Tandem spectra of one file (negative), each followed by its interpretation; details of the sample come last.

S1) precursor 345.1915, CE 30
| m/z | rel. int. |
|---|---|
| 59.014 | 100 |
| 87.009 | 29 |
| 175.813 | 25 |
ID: Assigned ions: 87.009 C3H3O3-, 59.014 C2H3O2-. The ion is C17H29O7-. RT 14.7 min.

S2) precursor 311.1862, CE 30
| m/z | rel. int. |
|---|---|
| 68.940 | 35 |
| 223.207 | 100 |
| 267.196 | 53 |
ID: Main product ions: 267.196 C16H27O3-, 223.207 C15H27O-. The ion is C17H27O5-. RT 14.7 min.

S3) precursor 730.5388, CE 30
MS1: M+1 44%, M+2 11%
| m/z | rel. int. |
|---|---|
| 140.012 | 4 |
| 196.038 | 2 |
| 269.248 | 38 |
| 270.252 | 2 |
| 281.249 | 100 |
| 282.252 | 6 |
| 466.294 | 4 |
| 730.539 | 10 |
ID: Fragment formulas: 466.294 C22H45NO7P-, 281.249 C18H33O2-, 269.248 C17H33O2-. phosphatidylethanolamine; PE 17:0_18:1; C40H78NO8P; [M-H]-. RT 14.7 min.

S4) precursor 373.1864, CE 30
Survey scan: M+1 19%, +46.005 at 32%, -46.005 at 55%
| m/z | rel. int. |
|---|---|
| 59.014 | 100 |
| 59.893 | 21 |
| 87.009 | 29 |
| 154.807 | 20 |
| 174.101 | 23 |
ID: Assigned ions: 87.009 C3H3O3-, 59.014 C2H3O2-. The ion is C18H29O8-. RT 14.7 min.

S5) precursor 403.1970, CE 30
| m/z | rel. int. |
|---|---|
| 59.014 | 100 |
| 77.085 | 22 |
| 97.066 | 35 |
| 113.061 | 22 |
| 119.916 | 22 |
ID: Peaks explained: 113.061 C6H9O2-, 97.066 C6H9O-, 59.014 C2H3O2-. The ion is C19H31O9-. RT 14.7 min.

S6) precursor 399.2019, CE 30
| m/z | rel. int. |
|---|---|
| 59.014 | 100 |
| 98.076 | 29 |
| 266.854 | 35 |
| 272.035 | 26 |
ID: The ion is C20H31O8-. RT 14.7 min.

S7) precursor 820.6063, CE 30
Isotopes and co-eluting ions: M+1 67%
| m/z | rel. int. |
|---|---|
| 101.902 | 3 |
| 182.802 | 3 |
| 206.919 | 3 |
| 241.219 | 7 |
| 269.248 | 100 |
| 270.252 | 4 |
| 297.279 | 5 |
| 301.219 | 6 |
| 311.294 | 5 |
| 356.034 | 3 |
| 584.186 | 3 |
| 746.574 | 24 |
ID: Level 3: PC 17:0_17:0 | C42H84NO8P | [M+CH3COO]-. RT 14.7 min.

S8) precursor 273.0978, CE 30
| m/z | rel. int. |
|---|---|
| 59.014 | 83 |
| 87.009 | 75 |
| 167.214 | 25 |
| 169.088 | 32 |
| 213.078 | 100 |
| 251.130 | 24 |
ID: Peaks explained: 213.078 C10H13O5-, 87.009 C3H3O3-, 59.014 C2H3O2-. The ion is C12H17O7-. RT 14.7 min.

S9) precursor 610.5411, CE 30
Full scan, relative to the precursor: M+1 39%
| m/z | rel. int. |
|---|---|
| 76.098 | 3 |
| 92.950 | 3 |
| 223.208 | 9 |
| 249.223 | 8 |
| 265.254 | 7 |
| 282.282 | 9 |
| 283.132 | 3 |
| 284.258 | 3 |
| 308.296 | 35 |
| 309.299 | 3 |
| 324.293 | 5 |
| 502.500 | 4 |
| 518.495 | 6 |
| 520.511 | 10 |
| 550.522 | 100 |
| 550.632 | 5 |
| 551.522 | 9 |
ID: Assigned ions: 550.522 C35H68NO3-, 308.296 C20H38NO-. Ion C37H72NO5-, likely [M+CH3COO]- of C35H69NO3; structure open. Likely class: Sphingolipids. RT 14.7 min.

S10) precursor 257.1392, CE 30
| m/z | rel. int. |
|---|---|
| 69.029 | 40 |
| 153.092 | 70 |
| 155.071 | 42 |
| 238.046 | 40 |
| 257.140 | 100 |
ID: Assigned ions: 155.071 C8H11O3-, 153.092 C9H13O2-. The ion is C13H21O5-. RT 14.7 min.

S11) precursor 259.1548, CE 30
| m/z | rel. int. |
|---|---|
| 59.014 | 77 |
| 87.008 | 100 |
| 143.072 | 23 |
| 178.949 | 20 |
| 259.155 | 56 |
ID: Peaks explained: 143.072 C7H11O3-, 87.008 C3H3O3-, 59.014 C2H3O2-. The ion is C13H23O5-. RT 14.7 min.

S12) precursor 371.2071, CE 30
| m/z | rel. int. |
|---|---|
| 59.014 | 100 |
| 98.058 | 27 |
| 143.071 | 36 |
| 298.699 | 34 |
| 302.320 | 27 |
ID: Main product ions: 143.071 C7H11O3-, 59.014 C2H3O2-. The ion is C19H31O7-. RT 14.7 min.

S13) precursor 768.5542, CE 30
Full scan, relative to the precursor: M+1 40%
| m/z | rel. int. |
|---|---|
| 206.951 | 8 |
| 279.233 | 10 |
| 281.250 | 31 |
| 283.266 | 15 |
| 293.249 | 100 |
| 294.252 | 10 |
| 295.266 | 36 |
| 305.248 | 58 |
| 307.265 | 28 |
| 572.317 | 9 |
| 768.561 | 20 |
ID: Assigned ions: 307.265 C20H35O2-, 305.248 C20H33O2-, 293.249 C19H33O2-. Ion C43H79NO8P-, likely [M-H]- of C43H80NO8P; structure open. Likely class: Glycerophospholipids. RT 14.8 min.

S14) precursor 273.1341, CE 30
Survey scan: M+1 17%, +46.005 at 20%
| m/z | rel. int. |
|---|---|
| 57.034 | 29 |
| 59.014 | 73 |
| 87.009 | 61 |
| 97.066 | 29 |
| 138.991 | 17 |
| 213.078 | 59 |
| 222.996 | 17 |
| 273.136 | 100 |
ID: Fragments: 213.078 C10H13O5-, 87.009 C3H3O3-, 59.014 C2H3O2-. The ion is C13H21O6-. RT 14.8 min.

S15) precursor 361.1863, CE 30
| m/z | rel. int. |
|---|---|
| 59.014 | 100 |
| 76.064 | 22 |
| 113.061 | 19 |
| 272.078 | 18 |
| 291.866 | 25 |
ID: Peaks explained: 113.061 C6H9O2-, 59.014 C2H3O2-. The ion is C17H29O8-. RT 14.8 min.

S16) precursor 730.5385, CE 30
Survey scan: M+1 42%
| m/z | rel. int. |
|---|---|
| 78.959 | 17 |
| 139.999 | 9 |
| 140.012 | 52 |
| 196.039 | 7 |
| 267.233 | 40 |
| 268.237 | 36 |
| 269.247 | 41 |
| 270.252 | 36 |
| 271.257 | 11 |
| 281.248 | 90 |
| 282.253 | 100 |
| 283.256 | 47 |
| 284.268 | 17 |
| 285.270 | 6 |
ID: Fragment formulas: 281.248 C18H33O2-, 267.233 C17H31O2-, 140.012 C2H7NO4P-, 78.959 O3P-. Level 3: PE 17:0_18:1 | C40H78NO8P | [M-H]-. Chain lengths come from the fragments; sn-positions and double-bond positions are open. RT 14.8 min.

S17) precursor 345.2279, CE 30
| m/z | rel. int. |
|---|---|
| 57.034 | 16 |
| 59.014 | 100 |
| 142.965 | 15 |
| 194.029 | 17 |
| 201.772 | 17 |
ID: Peaks explained: 59.014 C2H3O2-, 57.034 C3H5O-. The ion is C18H33O6-. RT 14.8 min.

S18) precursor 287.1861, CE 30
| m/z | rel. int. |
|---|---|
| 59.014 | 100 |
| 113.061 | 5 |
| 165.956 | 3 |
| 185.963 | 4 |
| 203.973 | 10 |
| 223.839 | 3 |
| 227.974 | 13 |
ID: The ion is C15H27O5-. This ion alone may not settle the call. RT 14.8 min.

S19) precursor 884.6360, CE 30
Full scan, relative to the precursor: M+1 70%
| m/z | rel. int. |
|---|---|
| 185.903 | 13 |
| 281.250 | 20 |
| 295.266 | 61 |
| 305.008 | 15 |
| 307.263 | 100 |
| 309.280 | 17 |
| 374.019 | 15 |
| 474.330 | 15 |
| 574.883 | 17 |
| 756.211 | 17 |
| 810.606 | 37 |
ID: Fragment formulas: 309.280 C20H37O2-, 307.263 C20H35O2-. [M+CH3COO]- of PC 19:1_20:2, C47H88NO8P (rule-based lipid annotation). Chain lengths come from the fragments; sn-positions and double-bond positions are open. RT 14.8 min.

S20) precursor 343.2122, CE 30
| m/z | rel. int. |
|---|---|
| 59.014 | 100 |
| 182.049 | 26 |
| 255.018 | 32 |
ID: The ion is C18H31O6-. RT 14.8 min.

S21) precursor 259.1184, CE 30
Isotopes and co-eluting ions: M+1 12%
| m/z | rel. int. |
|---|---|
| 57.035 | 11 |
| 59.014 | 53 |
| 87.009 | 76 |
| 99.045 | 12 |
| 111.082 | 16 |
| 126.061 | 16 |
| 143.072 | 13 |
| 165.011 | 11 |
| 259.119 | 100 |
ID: Main product ions: 143.072 C7H11O3-, 111.082 C7H11O-, 99.045 C5H7O2-, 87.009 C3H3O3-, 59.014 C2H3O2-, 57.035 C3H5O-. The ion is C12H19O6-. RT 14.8 min.

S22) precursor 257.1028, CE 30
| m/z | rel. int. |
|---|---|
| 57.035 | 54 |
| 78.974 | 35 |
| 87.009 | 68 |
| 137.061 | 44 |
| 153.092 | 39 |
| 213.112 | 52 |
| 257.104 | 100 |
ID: Fragment formulas: 213.112 C11H17O4-, 87.009 C3H3O3-, 57.035 C3H5O-. The ion is C12H17O6-. RT 14.8 min.

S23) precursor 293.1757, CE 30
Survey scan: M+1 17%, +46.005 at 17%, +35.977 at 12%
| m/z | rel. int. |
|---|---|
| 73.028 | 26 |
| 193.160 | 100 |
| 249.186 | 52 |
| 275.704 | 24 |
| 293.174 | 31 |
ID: Fragments: 249.186 C16H25O2-, 193.160 C13H21O-. The ion is C17H25O4-. RT 14.8 min.
Candidates for C17H26O4 [M-H]-, with the chance of each: 9% CC(C(=O)O)C(=O)OC1(C(C)C)C2CC3CC(C2)CC1C3 | 5% CC(C(=O)O)C(=O)OC1(C(C)C)CC2CC1C1CCCC21 | 86% none of these

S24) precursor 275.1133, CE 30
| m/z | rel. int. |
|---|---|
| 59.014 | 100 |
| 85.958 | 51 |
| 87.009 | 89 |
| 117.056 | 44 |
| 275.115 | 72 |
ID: Peaks explained: 117.056 C5H9O3-, 87.009 C3H3O3-, 59.014 C2H3O2-. The ion is C12H19O7-. RT 14.8 min.

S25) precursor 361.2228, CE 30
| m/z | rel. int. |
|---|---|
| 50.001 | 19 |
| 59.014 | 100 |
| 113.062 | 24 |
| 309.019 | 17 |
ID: Fragment formulas: 113.062 C6H9O2-, 59.014 C2H3O2-. The ion is C18H33O7-. RT 14.8 min.

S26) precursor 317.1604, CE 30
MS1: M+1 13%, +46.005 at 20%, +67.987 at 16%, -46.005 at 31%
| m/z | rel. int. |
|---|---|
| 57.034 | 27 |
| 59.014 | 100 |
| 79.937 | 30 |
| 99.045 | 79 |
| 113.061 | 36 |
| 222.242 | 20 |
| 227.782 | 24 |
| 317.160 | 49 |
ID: Main product ions: 113.061 C6H9O2-, 99.045 C5H7O2-, 59.014 C2H3O2-. The ion is C15H25O7-. RT 14.8 min.

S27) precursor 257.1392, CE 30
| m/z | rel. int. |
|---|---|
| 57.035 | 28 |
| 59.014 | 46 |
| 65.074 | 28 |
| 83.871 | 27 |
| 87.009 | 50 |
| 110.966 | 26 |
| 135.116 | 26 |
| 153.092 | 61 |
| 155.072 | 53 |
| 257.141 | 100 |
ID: Assigned ions: 155.072 C8H11O3-, 153.092 C9H13O2-, 87.009 C3H3O3-. The ion is C13H21O5-. RT 14.8 min.

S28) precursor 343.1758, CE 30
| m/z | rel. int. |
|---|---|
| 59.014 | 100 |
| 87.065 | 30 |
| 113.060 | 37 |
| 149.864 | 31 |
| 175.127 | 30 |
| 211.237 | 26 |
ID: Peaks explained: 113.060 C6H9O2-, 59.014 C2H3O2-. The ion is C17H27O7-. RT 14.8 min.

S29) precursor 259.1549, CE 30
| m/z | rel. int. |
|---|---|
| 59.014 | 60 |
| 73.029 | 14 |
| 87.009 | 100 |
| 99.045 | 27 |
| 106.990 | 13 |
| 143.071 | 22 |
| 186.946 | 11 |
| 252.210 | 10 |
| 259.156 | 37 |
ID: Main product ions: 143.071 C7H11O3-, 99.045 C5H7O2-, 87.009 C3H3O3-, 73.029 C3H5O2-, 59.014 C2H3O2-. The ion is C13H23O5-. RT 14.8 min.

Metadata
Species: Caenorhabditis elegans
MS platform: Thermo Orbitrap ID-X Tribrid
Method: negative mode lipidomics, C18
Material: whole worms (day 1 adults)
Time: day 1 adult
Medium: NGM plates with OP50, 51 mM NaCl
Genotype: wild type
Run details: sample source: C.Elegans tissue
Dataset: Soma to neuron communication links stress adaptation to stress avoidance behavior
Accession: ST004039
